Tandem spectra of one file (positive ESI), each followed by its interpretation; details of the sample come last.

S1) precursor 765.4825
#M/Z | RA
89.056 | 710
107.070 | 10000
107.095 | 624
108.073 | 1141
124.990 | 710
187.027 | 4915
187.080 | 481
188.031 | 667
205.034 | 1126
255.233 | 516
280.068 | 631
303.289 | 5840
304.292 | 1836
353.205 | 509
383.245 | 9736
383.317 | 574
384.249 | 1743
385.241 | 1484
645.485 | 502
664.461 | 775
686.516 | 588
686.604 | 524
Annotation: Ion formula C36H77O12S2+; adduct and structure open. Likely class: Organic sulfuric acids and derivatives. (p = 0.95). Observed at 406 s.
Annotated peaks: m/z 107.070 C4H11O3+; m/z 124.990 C2H5O4S+; m/z 187.027 C4H11O6S+; m/z 187.080 C9H15O2S+; m/z 255.233 C16H31O2+; m/z 303.289 C18H39O3+; m/z 383.317 C23H43O4+

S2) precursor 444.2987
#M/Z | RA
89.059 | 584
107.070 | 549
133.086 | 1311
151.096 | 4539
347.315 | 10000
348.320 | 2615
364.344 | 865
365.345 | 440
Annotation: Ion C20H46NO7S+, likely [M+NH4]+ of C20H42O7S; structure open. Likely class: Organic sulfuric acids and derivatives. (p = 0.96). Observed at 410 s.
Annotated peaks: m/z 89.059 C4H9O2+; m/z 107.070 C4H11O3+; m/z 133.086 C6H13O3+; m/z 151.096 C6H15O4+; m/z 347.315 C20H43O4+ (loss of H3NO3S)
Possible structures for C20H42O7S [M+NH4]+ (probability): 2-[2-(2-tetradecoxyethoxy)ethoxy]ethyl hydrogen sulfate, CCCCCCCCCCCCCCOCCOCCOCCOS(=O)(=O)O: 50%; not listed: 50%

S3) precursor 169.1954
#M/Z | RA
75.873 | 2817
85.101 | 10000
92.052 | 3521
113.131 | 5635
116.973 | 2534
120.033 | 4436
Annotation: Ion formula C12H25+; adduct and structure open. (p = 0.92). Observed at 410 s.
Annotated peaks: m/z 85.101 C6H13+ (loss of C6H12); m/z 113.131 C8H17+ (loss of C4H8)

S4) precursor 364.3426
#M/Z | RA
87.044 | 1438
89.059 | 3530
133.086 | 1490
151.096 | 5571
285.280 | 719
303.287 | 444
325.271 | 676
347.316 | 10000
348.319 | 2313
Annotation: Ion C20H46NO4+, likely [M+NH4]+ of C20H42O4; structure open. Likely class: Organooxygen compounds. (p = 0.95). Observed at 462 s.
Annotated peaks: m/z 87.044 C4H7O2+; m/z 151.096 C6H15O4+; m/z 285.280 C18H37O2+ (loss of C2H9NO2); m/z 303.287 C18H39O3+ (loss of C2H7NO); m/z 347.316 C20H43O4+ (loss of NH3)
Possible structures for C20H42O4 [M+NH4]+ (probability): 2-[2-(2-tetradecoxyethoxy)ethoxy]ethanol, CCCCCCCCCCCCCCOCCOCCOCCO: 47%; not listed: 53%

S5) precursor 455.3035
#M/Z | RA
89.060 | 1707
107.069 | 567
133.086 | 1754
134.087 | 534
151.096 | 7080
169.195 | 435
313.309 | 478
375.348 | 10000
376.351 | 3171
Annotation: Ion C22H47O7S+, likely [M+H]+ of C22H46O7S; structure open. Likely class: Organic sulfuric acids and derivatives. (p = 0.97). Observed at 470 s.
Annotated peaks: m/z 89.060 C4H9O2+; m/z 107.069 C4H11O3+; m/z 133.086 C6H13O3+; m/z 151.096 C6H15O4+; m/z 169.195 C12H25+; m/z 313.309 C20H41O2+; m/z 375.348 C22H47O4+ (loss of SO3)
Possible structures for C22H46O7S [M+H]+ (probability): 2-[2-(2-hexadecoxyethoxy)ethoxy]ethyl hydrogen sulfate, CCCCCCCCCCCCCCCCOCCOCCOCCOS(=O)(=O)O: 46%; not listed: 54%

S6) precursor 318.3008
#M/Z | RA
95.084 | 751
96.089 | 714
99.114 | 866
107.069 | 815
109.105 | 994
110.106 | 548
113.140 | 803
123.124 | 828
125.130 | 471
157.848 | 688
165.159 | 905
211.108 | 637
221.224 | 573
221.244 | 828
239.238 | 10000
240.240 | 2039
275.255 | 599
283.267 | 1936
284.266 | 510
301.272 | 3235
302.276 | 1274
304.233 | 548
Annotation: Ion formula C18H40NO3+; adduct and structure open. Likely class: Fatty Acyls. (p = 0.98). Observed at 479 s.
Annotated peaks: m/z 95.084 C7H11+; m/z 107.069 C4H11O3+; m/z 239.238 C16H31O+ (loss of C2H9NO2); m/z 301.272 C18H37O3+ (loss of NH3)
Possible structures for C18H36O3 [M+NH4]+ (probability): 2-hydroxyoctadecanoate, CCCCCCCCCCCCCCCCC(O)C(=O)O: 12%; 2-Hydroxyethyl palmitate, CCCCCCCCCCCCCCCC(=O)OCCO: 9%; not listed: 79%

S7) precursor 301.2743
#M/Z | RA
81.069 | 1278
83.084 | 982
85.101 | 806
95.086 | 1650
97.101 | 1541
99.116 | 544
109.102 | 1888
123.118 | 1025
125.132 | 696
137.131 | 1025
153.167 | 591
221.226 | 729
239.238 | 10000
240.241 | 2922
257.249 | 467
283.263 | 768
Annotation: Ion formula C18H37O3+; adduct and structure open. (p = 1.00) Co-elutes with S6, which gives this ion as a fragment: possibly formed in the source. Observed at 479 s.
Annotated peaks: m/z 81.069 C6H9+; m/z 83.084 C6H11+; m/z 85.101 C6H13+; m/z 95.086 C7H11+; m/z 97.101 C7H13+; m/z 99.116 C7H15+; m/z 109.102 C8H13+; m/z 123.118 C9H15+; m/z 125.132 C9H17+; m/z 137.131 C10H17+; m/z 221.226 C16H29+ (loss of C2H8O3); m/z 239.238 C16H31O+ (loss of C2H6O2); m/z 257.249 C16H33O2+ (loss of C2H4O); m/z 283.263 C18H35O2+ (loss of H2O)

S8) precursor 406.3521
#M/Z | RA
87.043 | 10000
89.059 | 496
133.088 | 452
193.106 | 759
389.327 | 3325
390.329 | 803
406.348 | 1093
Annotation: Ion C22H48NO5+, likely [M+NH4]+ of C22H44O5; structure open. (p = 0.94). Observed at 498 s.
Annotated peaks: m/z 87.043 C4H7O2+; m/z 193.106 C8H17O5+; m/z 389.327 C22H45O5+ (loss of NH3); m/z 406.348 C22H48NO5+ precursor
Possible structures for C22H44O5 [M+NH4]+ (probability): CCCCCCCCCCCCCCOCCOCCOCCOC(C)=O (in silico): 17%; not listed: 83%

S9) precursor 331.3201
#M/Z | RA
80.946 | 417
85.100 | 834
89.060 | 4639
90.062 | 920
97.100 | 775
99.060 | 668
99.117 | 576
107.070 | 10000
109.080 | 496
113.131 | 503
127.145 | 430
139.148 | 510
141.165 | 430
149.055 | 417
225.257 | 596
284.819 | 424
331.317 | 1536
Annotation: Ion C20H43O3+, likely [M+H]+ of C20H42O3; structure open. (p = 0.93). Observed at 501 s.
Annotated peaks: m/z 85.100 C6H13+; m/z 97.100 C7H13+; m/z 99.117 C7H15+; m/z 107.070 C4H11O3+; m/z 113.131 C8H17+; m/z 139.148 C10H19+; m/z 141.165 C10H21+; m/z 225.257 C16H33+; m/z 331.317 C20H43O3+ precursor
Possible structures for C20H42O3 [M+H]+ (probability): 2-(2-hexadecoxyethoxy)ethanol, CCCCCCCCCCCCCCCCOCCOCCO: 21%; not listed: 79%

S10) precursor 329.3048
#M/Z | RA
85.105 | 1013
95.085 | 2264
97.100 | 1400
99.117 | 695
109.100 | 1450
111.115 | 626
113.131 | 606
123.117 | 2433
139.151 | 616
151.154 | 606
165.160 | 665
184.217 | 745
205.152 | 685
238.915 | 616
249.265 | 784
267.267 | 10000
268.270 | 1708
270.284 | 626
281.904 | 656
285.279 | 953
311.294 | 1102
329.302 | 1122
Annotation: Ion formula C20H41O3+; adduct and structure open. (p = 0.97). Observed at 513 s.
Annotated peaks: m/z 95.085 C7H11+; m/z 97.100 C7H13+; m/z 99.117 C7H15+; m/z 109.100 C8H13+; m/z 111.115 C8H15+; m/z 123.117 C9H15+; m/z 267.267 C18H35O+ (loss of C2H6O2); m/z 285.279 C18H37O2+ (loss of C2H4O); m/z 311.294 C20H39O2+ (loss of H2O); m/z 329.302 C20H41O3+ precursor
Possible structures for C20H40O3 [M+H]+ (probability): Glycol stearate, CCCCCCCCCCCCCCCCCC(=O)OCCO: 23%; omega-hydroxy-3,7,11,15-tetramethyl-hexadecanoate, CC(CO)CCCC(C)CCCC(C)CCCC(C)CC(=O)O: 3%; not listed: 74%

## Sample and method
Study organism: Homo sapiens
Mass spectrometer: maXis
Preparation in this study: Products extracted in 50:50 ethanol/water, dried, resuspended with internal standards (fluconazole, amitriptyline); UPLC C18 column, maXis Q-TOF, positive ESI, data-dependent MS/MS, m/z 80-2000.
Run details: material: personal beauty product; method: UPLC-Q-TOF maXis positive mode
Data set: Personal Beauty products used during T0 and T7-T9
